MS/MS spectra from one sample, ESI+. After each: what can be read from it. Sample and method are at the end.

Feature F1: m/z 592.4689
(104.1070 1000) (C5H14NO+)
(125.0001 66) (C2H6O4P+)
(184.0737 304) (C5H15NO4P+)
(592.4705 228) (precursor)
[M+H]+ of LPC O-24:1, C32H66NO6P. tR 2390 s.

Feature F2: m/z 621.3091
(121.1011 17)
(147.1169 29) (C11H15+)
(159.0806 65) (C11H11O+)
(184.0732 20)
(189.1647 13)
(193.0414 47)
(197.1325 21)
(205.0422 15)
(213.1640 74) (C16H21+)
(215.1433 185) (C15H19O+)
(223.0521 238) (C11H12O3P+)
(231.0789 18)
(241.0629 23)
(241.1950 34) (C18H25+)
(243.1746 59) (C17H23O+)
(244.9974 24)
(271.2060 364) (C19H27O+)
(279.1145 330) (C15H20O3P+)
(281.1298 17)
(295.1100 16)
(297.1255 34) (C15H22O4P+)
(335.1772 242) (C19H28O3P+)
(377.0917 37) (C15H23O7P2+)
(397.0610 43) (C17H19O7P2+)
(433.1543 272) (C19H31O7P2+ (loss of C14H20))
(453.1227 312) (C21H27O7P2+ (loss of C12H24))
(509.1852 635) (C25H35O7P2+ (loss of C8H16))
(565.2490 67) (C29H43O7P2+ (loss of C4H8))
(621.3103 1000) (precursor)
Likely formula C33H50O7P2 ([M+H]+, ion C33H51O7P2+). Likely class: Benzene and substituted derivatives. tR 2398 s.
Structure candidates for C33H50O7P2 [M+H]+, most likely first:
CC(C)(C)c1ccc(OP2OCC3(CO2)COP(=O)(Oc2ccc(C(C)(C)C)cc2C(C)(C)C)OC3)c(C(C)(C)C)c1: 30%
CC(C)(C)c1ccc(OP2(=O)OCC3(CO2)COP(=O)(c2ccc(C(C)(C)C)cc2C(C)(C)C)OC3)c(C(C)(C)C)c1 (in silico): 4%
other: 66%

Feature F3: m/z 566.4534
(104.1069 1000) (C5H14NO+)
(105.1102 141)
(124.9999 105) (C2H6O4P+)
(184.0735 472) (C5H15NO4P+)
(185.0774 56)
(566.4539 41) (precursor)
The ion is C30H65NO6P+. Likely class: Glycerophospholipids. tR 2405 s.

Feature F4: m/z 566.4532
(104.1069 1000) (C5H14NO+)
(124.9999 33)
(184.0735 202) (C5H15NO4P+)
(566.4546 604) (precursor)
The ion is C30H65NO6P+. Likely class: Glycerophospholipids. tR 2411 s.

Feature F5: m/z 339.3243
(93.0699 43) (C7H9+)
(95.0854 1000) (C7H11+)
(97.0647 24)
(97.1010 532) (C7H13+)
(107.0855 34)
(109.1011 760) (C8H13+)
(111.0806 37)
(111.1168 363) (C8H15+)
(114.0916 23)
(121.1013 107) (C9H13+)
(123.1169 424) (C9H15+)
(125.0963 49) (C8H13O+)
(125.1322 67) (C9H17+)
(128.9526 29)
(135.1171 120) (C10H15+)
(137.1327 212) (C10H17+)
(139.1123 73) (C9H15O+)
(149.1326 102) (C11H17+ (loss of C11H26O2))
(151.1483 89) (C11H19+ (loss of C11H24O2))
(153.1275 44) (C10H17O+ (loss of C12H26O))
(163.1479 63) (C12H19+ (loss of C10H24O2))
(165.1636 70) (C12H21+ (loss of C10H22O2))
(177.1639 35)
(179.1801 25)
(181.1598 32)
(191.1784 43)
(193.1948 32)
(205.1945 21)
(247.2426 64)
(249.2578 113) (C18H33+ (loss of C4H10O2))
(265.2521 75) (C18H33O+ (loss of C4H10O))
(267.2684 390) (C18H35O+ (loss of C4H8O))
(285.2791 462) (C18H37O2+ (loss of C4H6))
(304.3087 53)
(322.3195 28)
The ion is C22H43O2+. tR 2433 s.

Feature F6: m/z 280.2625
(95.0853 57) (C7H11+ (loss of C11H23NO))
(97.1011 24)
(100.0753 17)
(109.1010 69) (C8H13+ (loss of C10H21NO))
(114.0913 32) (C6H12NO+ (loss of C12H22))
(119.0861 16)
(121.1012 33) (C9H13+ (loss of C9H21NO))
(123.1169 49) (C9H15+ (loss of C9H19NO))
(125.0955 17)
(128.1070 39) (C7H14NO+ (loss of C11H20))
(133.1014 26) (C10H13+ (loss of C8H21NO))
(135.1168 44) (C10H15+ (loss of C8H19NO))
(137.1325 31) (C10H17+ (loss of C8H17NO))
(139.1116 15)
(142.1228 39) (C8H16NO+ (loss of C10H18))
(147.1170 37) (C11H15+ (loss of C7H19NO))
(149.1325 38) (C11H17+ (loss of C7H17NO))
(151.1122 16)
(151.1482 38) (C11H19+ (loss of C7H15NO))
(153.1274 16)
(156.1385 36) (C9H18NO+ (loss of C9H16))
(161.1327 36)
(163.1480 41) (C12H19+ (loss of C6H15NO))
(165.1637 48) (C12H21+ (loss of C6H13NO))
(170.1541 28) (C10H20NO+ (loss of C8H14))
(175.1482 28)
(177.1644 14)
(179.1797 44) (C13H23+ (loss of C5H11NO))
(182.1543 14)
(184.1699 36) (C11H22NO+ (loss of C7H12))
(189.1642 30)
(198.1851 31) (C12H24NO+ (loss of C6H10))
(221.2269 22)
(245.2264 378) (C18H29+ (loss of H2O + NH3))
(263.2371 619) (C18H31O+ (loss of NH3))
(280.2636 1000) (precursor)
The ion is C18H34NO+. Likely class: Fatty Acyls. tR 2438 s.

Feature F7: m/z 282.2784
(95.0854 83) (C7H11+ (loss of C11H25NO))
(97.0646 33) (C6H9O+ (loss of C12H27N))
(97.1010 130) (C7H13+ (loss of C11H23NO))
(100.0755 60) (C5H10NO+ (loss of C13H26))
(107.0855 27) (C8H11+ (loss of C10H25NO))
(109.1011 72) (C8H13+ (loss of C10H23NO))
(111.0804 45) (C7H11O+ (loss of C11H25N))
(111.1168 93) (C8H15+ (loss of C10H21NO))
(114.0914 101) (C6H12NO+ (loss of C12H24))
(121.1013 68) (C9H13+ (loss of C9H23NO))
(123.1169 49) (C9H15+ (loss of C9H21NO))
(125.0962 46) (C8H13O+ (loss of C10H23N))
(125.1326 29) (C9H17+ (loss of C9H19NO))
(128.1071 88) (C7H14NO+ (loss of C11H22))
(135.1170 111) (C10H15+ (loss of C8H21NO))
(137.1327 29) (C10H17+ (loss of C8H19NO))
(139.1120 44) (C9H15O+ (loss of C9H21N))
(142.1229 65) (C8H16NO+ (loss of C10H20))
(149.1327 102) (C11H17+ (loss of C7H19NO))
(151.1483 31) (C11H19+ (loss of C7H17NO))
(153.1277 35) (C10H17O+ (loss of C8H19N))
(156.1385 49) (C9H18NO+ (loss of C9H18))
(163.1484 79)
(165.1640 25) (C12H21+ (loss of C6H15NO))
(167.1433 23) (C11H19O+ (loss of C7H17N))
(170.1541 42) (C10H20NO+ (loss of C8H16))
(177.1640 51)
(184.1699 37) (C11H22NO+ (loss of C7H14))
(191.1796 38)
(195.1745 21) (C13H23O+ (loss of C5H13N))
(198.1855 36) (C12H24NO+ (loss of C6H12))
(212.2012 33) (C13H26NO+ (loss of C5H10))
(226.2167 34) (C14H28NO+ (loss of C4H8))
(247.2424 356) (C18H31+ (loss of H2O + NH3))
(265.2529 312) (C18H33O+ (loss of NH3))
(282.2794 1000) (precursor)
Lipid FA 18:1 amide (C18H35NO, [M+H]+), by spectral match. Double-bond position and branching are not determined. tR 2453 s.

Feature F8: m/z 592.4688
(104.1069 1000) (C5H14NO+)
(124.9999 37)
(167.9799 42)
(184.0735 211) (C5H15NO4P+)
(531.3187 100)
(592.4698 571) (precursor)
[M+H]+ of LPC O-24:1, C32H66NO6P. tR 2458 s.

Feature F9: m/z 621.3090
(121.1012 18)
(147.1175 25)
(159.0807 64) (C11H11O+)
(175.0156 14)
(193.0418 45)
(197.1326 16)
(213.1640 73) (C16H21+)
(215.1431 196) (C15H19O+)
(223.0519 249) (C11H12O3P+)
(231.0784 18)
(231.1750 14)
(241.0629 28) (C11H14O4P+)
(241.1958 33) (C18H25+)
(243.1747 71) (C17H23O+)
(244.9978 24)
(271.2058 405) (C19H27O+)
(279.1144 374) (C15H20O3P+)
(281.1310 14)
(295.1111 20)
(297.1243 29) (C15H22O4P+)
(321.0304 16)
(335.1772 260) (C19H28O3P+)
(377.0903 39) (C15H23O7P2+)
(397.0598 44) (C17H19O7P2+)
(433.1540 276) (C19H31O7P2+ (loss of C14H20))
(453.1226 301) (C21H27O7P2+ (loss of C12H24))
(509.1850 672) (C25H35O7P2+ (loss of C8H16))
(565.2479 78) (C29H43O7P2+ (loss of C4H8))
(621.3099 1000) (precursor)
Likely formula C33H50O7P2 ([M+H]+, ion C33H51O7P2+). Likely class: Benzene and substituted derivatives. tR 2464 s.
Structure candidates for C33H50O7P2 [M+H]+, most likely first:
CC(C)(C)c1ccc(OP2OCC3(CO2)COP(=O)(Oc2ccc(C(C)(C)C)cc2C(C)(C)C)OC3)c(C(C)(C)C)c1: 30%
CC(C)(C)c1ccc(OP2(=O)OCC3(CO2)COP(=O)(c2ccc(C(C)(C)C)cc2C(C)(C)C)OC3)c(C(C)(C)C)c1 (in silico): 4%
other: 66%

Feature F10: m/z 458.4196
(98.0962 26)
(116.1072 25)
(156.1385 132) (C9H18NO+)
(174.1490 1000) (C9H20NO2+)
(325.3103 541) (C21H41O2+ (loss of C6H15NO2))
(440.4100 64) (C27H54NO3+ (loss of H2O))
(458.4207 909) (precursor)
Likely formula C27H55NO4 ([M+H]+, ion C27H56NO4+). Likely class: Fatty Acyls. tR 2495 s.
Structure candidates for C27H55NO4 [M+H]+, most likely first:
CCCCCCCCCCCCCCCCCC(=O)OC(C)CN(CC(C)O)CC(C)O (in silico): 10%
other: 90%

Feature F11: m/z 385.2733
(91.0540 419) (C7H7+)
(93.0696 439) (C7H9+)
(95.0854 319) (C7H11+)
(105.0698 313) (C8H9+)
(107.0854 245) (C8H11+)
(109.0650 52) (C7H9O+)
(109.1012 121) (C8H13+)
(117.0700 209) (C9H9+)
(119.0856 419) (C9H11+)
(121.1012 183) (C9H13+)
(129.0702 70) (C10H9+)
(131.0857 355) (C10H11+)
(133.1013 271) (C10H13+)
(135.0802 61) (C9H11O+)
(135.1168 68) (C10H15+)
(143.0857 118) (C11H11+)
(145.1012 243) (C11H13+)
(147.0810 40) (C10H11O+)
(147.1171 149) (C11H15+)
(157.1016 102) (C12H13+)
(159.1171 132) (C12H15+)
(161.0958 40) (C11H13O+)
(161.1328 90) (C12H17+)
(169.1013 44) (C13H13+)
(171.1171 104) (C13H15+)
(173.1330 87) (C13H17+)
(175.1477 42) (C13H19+)
(185.1329 46) (C14H17+)
(201.1630 44) (C15H21+ (loss of C10H16O3))
(324.3359 54)
(324.3569 63)
(342.3731 218)
(343.3754 72)
(366.3741 97)
(367.3724 40)
(385.2731 1000) (precursor)
The ion is C25H37O3+. tR 2512 s.

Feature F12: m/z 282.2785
(95.0854 84) (C7H11+ (loss of C11H25NO))
(97.0647 32) (C6H9O+ (loss of C12H27N))
(97.1011 133) (C7H13+ (loss of C11H23NO))
(100.0756 57) (C5H10NO+ (loss of C13H26))
(107.0855 31) (C8H11+ (loss of C10H25NO))
(109.1012 76) (C8H13+ (loss of C10H23NO))
(111.0805 49) (C7H11O+ (loss of C11H25N))
(111.1168 100) (C8H15+ (loss of C10H21NO))
(114.0914 104) (C6H12NO+ (loss of C12H24))
(121.1013 73) (C9H13+ (loss of C9H23NO))
(123.1169 46) (C9H15+ (loss of C9H21NO))
(125.0963 45) (C8H13O+ (loss of C10H23N))
(125.1328 28) (C9H17+ (loss of C9H19NO))
(128.1071 88) (C7H14NO+ (loss of C11H22))
(135.1171 118) (C10H15+ (loss of C8H21NO))
(137.1326 30) (C10H17+ (loss of C8H19NO))
(139.1120 45) (C9H15O+ (loss of C9H21N))
(142.1229 67) (C8H16NO+ (loss of C10H20))
(149.1327 110) (C11H17+ (loss of C7H19NO))
(151.1484 35) (C11H19+ (loss of C7H17NO))
(153.1277 35) (C10H17O+ (loss of C8H19N))
(156.1386 49) (C9H18NO+ (loss of C9H18))
(163.1484 74)
(165.1640 26) (C12H21+ (loss of C6H15NO))
(167.1434 29) (C11H19O+ (loss of C7H17N))
(170.1541 46) (C10H20NO+ (loss of C8H16))
(177.1640 49)
(181.1590 23) (C12H21O+ (loss of C6H15N))
(184.1698 36) (C11H22NO+ (loss of C7H14))
(191.1797 38)
(198.1855 37) (C12H24NO+ (loss of C6H12))
(212.2011 37) (C13H26NO+ (loss of C5H10))
(226.2168 34) (C14H28NO+ (loss of C4H8))
(247.2425 358) (C18H31+ (loss of H2O + NH3))
(265.2530 323) (C18H33O+ (loss of NH3))
(282.2795 1000) (precursor)
Lipid FA 18:1 amide (C18H35NO, [M+H]+), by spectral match. The chain is known only by its carbons and double bonds. tR 2522 s.

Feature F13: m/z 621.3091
(121.1016 16)
(147.1171 32) (C11H15+)
(159.0806 55) (C11H11O+)
(193.0417 55)
(197.1319 16)
(205.0421 14)
(213.1639 79) (C16H21+)
(215.1433 206) (C15H19O+)
(223.0520 255) (C11H12O3P+)
(241.0636 25)
(241.1952 30) (C18H25+)
(243.1750 47) (C17H23O+)
(244.9978 23)
(271.2059 356) (C19H27O+)
(279.1146 354) (C15H20O3P+)
(281.1314 19)
(295.1111 17)
(297.1249 30) (C15H22O4P+)
(335.1771 241) (C19H28O3P+)
(377.0917 38) (C15H23O7P2+)
(397.0617 29) (C17H19O7P2+)
(433.1541 278) (C19H31O7P2+ (loss of C14H20))
(453.1226 333) (C21H27O7P2+ (loss of C12H24))
(509.1852 672) (C25H35O7P2+ (loss of C8H16))
(565.2475 76) (C29H43O7P2+ (loss of C4H8))
(621.3099 1000) (precursor)
Likely formula C33H50O7P2 ([M+H]+, ion C33H51O7P2+). Likely class: Benzene and substituted derivatives. tR 2529 s.
Structure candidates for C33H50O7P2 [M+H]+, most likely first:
CC(C)(C)c1ccc(OP2OCC3(CO2)COP(=O)(Oc2ccc(C(C)(C)C)cc2C(C)(C)C)OC3)c(C(C)(C)C)c1: 30%
CC(C)(C)c1ccc(OP2(=O)OCC3(CO2)COP(=O)(c2ccc(C(C)(C)C)cc2C(C)(C)C)OC3)c(C(C)(C)C)c1 (in silico): 4%
other: 66%

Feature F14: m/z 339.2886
(91.0542 9) (C7H7+)
(93.0696 42) (C7H9+)
(95.0853 166) (C7H11+)
(97.0645 18) (C6H9O+)
(97.1010 144) (C7H13+)
(99.0803 8) (C6H11O+)
(101.0595 7) (C5H9O2+)
(107.0854 48) (C8H11+)
(109.1011 117) (C8H13+)
(111.0804 23) (C7H11O+)
(111.1168 77) (C8H15+)
(113.0966 8) (C7H13O+)
(121.1012 130) (C9H13+)
(123.1169 51) (C9H15+)
(125.0959 21) (C8H13O+)
(125.1330 9) (C9H17+)
(128.9535 9)
(135.1169 125) (C10H15+)
(137.1326 23) (C10H17+)
(139.1120 31) (C9H15O+)
(149.1327 76) (C11H17+ (loss of C10H22O3))
(151.1485 18) (C11H19+ (loss of C10H20O3))
(153.1277 31) (C10H17O+ (loss of C11H22O2))
(163.1483 44) (C12H19+ (loss of C9H20O3))
(165.1642 21) (C12H21+ (loss of C9H18O3))
(167.1433 15) (C11H19O+ (loss of C10H20O2))
(177.1638 18) (C13H21+ (loss of C8H18O3))
(181.1602 7)
(191.1797 21) (C14H23+ (loss of C7H16O3))
(205.1945 12) (C15H25+ (loss of C6H14O3))
(247.2423 49) (C18H31+ (loss of C3H8O3))
(265.2529 69) (C18H33O+ (loss of C3H6O2))
(303.3034 16)
(304.3089 12)
(321.3128 14)
(339.2897 1000) (precursor)
The ion is C21H39O3+. tR 2541 s.

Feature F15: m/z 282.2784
(95.0854 76) (C7H11+ (loss of C11H25NO))
(97.0647 34) (C6H9O+ (loss of C12H27N))
(97.1011 125) (C7H13+ (loss of C11H23NO))
(100.0756 59) (C5H10NO+ (loss of C13H26))
(107.0855 31) (C8H11+ (loss of C10H25NO))
(109.1012 66) (C8H13+ (loss of C10H23NO))
(111.0805 47) (C7H11O+ (loss of C11H25N))
(111.1168 96) (C8H15+ (loss of C10H21NO))
(114.0914 106) (C6H12NO+ (loss of C12H24))
(121.1013 64) (C9H13+ (loss of C9H23NO))
(123.1169 43) (C9H15+ (loss of C9H21NO))
(125.0962 50) (C8H13O+ (loss of C10H23N))
(125.1326 34) (C9H17+ (loss of C9H19NO))
(128.1071 89) (C7H14NO+ (loss of C11H22))
(135.1170 112) (C10H15+ (loss of C8H21NO))
(137.1326 30) (C10H17+ (loss of C8H19NO))
(139.1120 43) (C9H15O+ (loss of C9H21N))
(142.1229 61) (C8H16NO+ (loss of C10H20))
(149.1328 103) (C11H17+ (loss of C7H19NO))
(151.1483 28) (C11H19+ (loss of C7H17NO))
(153.1276 37) (C10H17O+ (loss of C8H19N))
(156.1385 48) (C9H18NO+ (loss of C9H18))
(163.1484 69)
(165.1641 27) (C12H21+ (loss of C6H15NO))
(167.1433 26) (C11H19O+ (loss of C7H17N))
(170.1541 42) (C10H20NO+ (loss of C8H16))
(177.1640 48)
(184.1699 33) (C11H22NO+ (loss of C7H14))
(191.1797 43)
(195.1746 22) (C13H23O+ (loss of C5H13N))
(198.1856 38) (C12H24NO+ (loss of C6H12))
(212.2013 35) (C13H26NO+ (loss of C5H10))
(226.2170 32) (C14H28NO+ (loss of C4H8))
(247.2424 359) (C18H31+ (loss of H2O + NH3))
(265.2530 307) (C18H33O+ (loss of NH3))
(282.2795 1000) (precursor)
Lipid FA 18:1 amide (C18H35NO, [M+H]+), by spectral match. Double-bond position and branching are not determined. tR 2591 s.

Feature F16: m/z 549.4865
(91.0541 6)
(93.0697 43) (C7H9+)
(95.0854 295) (C7H11+)
(97.0649 8)
(97.1011 152) (C7H13+)
(99.0801 15) (C6H11O+)
(107.0855 43) (C8H11+)
(109.1012 211) (C8H13+)
(111.0807 17) (C7H11O+)
(111.1170 71) (C8H15+)
(112.9998 9)
(121.1013 167) (C9H13+)
(123.1169 152) (C9H15+)
(125.0962 16) (C8H13O+)
(125.1327 21) (C9H17+)
(127.1118 10)
(135.1170 189) (C10H15+)
(137.1327 105) (C10H17+)
(139.1122 22) (C9H15O+)
(149.1327 83) (C11H17+)
(151.1485 37) (C11H19+)
(153.1277 24) (C10H17O+)
(163.1481 34) (C12H19+)
(165.1639 14) (C12H21+)
(167.1443 6)
(177.1640 12)
(219.2111 97) (C16H27+)
(221.2269 20) (C16H29+)
(237.2216 198) (C16H29O+)
(239.2374 108) (C16H31O+)
(377.3983 6)
(549.4882 1000) (precursor)
Likely formula C35H66O5 ([M+H-H2O]+, ion C35H65O4+). Likely class: Glycerolipids. tR 2592 s.

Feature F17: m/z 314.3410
(255.8896 6)
(296.3315 84) (C20H42N+ (loss of H2O))
(312.2333 11)
(314.3416 1000) (precursor)
The ion is C20H44NO+. tR 2595 s.
Structure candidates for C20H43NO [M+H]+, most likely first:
Paecilaminol, CCC(C)CC(C)CCCCCCCCCCC(O)C(C)N: 13%
other: 87%

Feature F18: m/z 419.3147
(95.0849 63) (C7H11+)
(109.1010 51) (C8H13+)
(123.1164 76) (C9H15+)
(128.9536 92)
(137.1322 41) (C10H17+)
(149.0234 1000) (C8H5O3+)
(149.0598 663) (C9H9O2+)
(153.0546 215) (C8H9O3+)
The ion is C26H43O4+. Likely class: Benzene and substituted derivatives. tR 2601 s.

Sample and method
Organism or sample type: Homo sapiens
Instrument: LTQ Orbitrap Velos
Time: 12 hours
Treatment: MERS-CoV delta4b mutant infection
Material: Calu-3 2B4 cells
Method: lipidomics, positive mode
Data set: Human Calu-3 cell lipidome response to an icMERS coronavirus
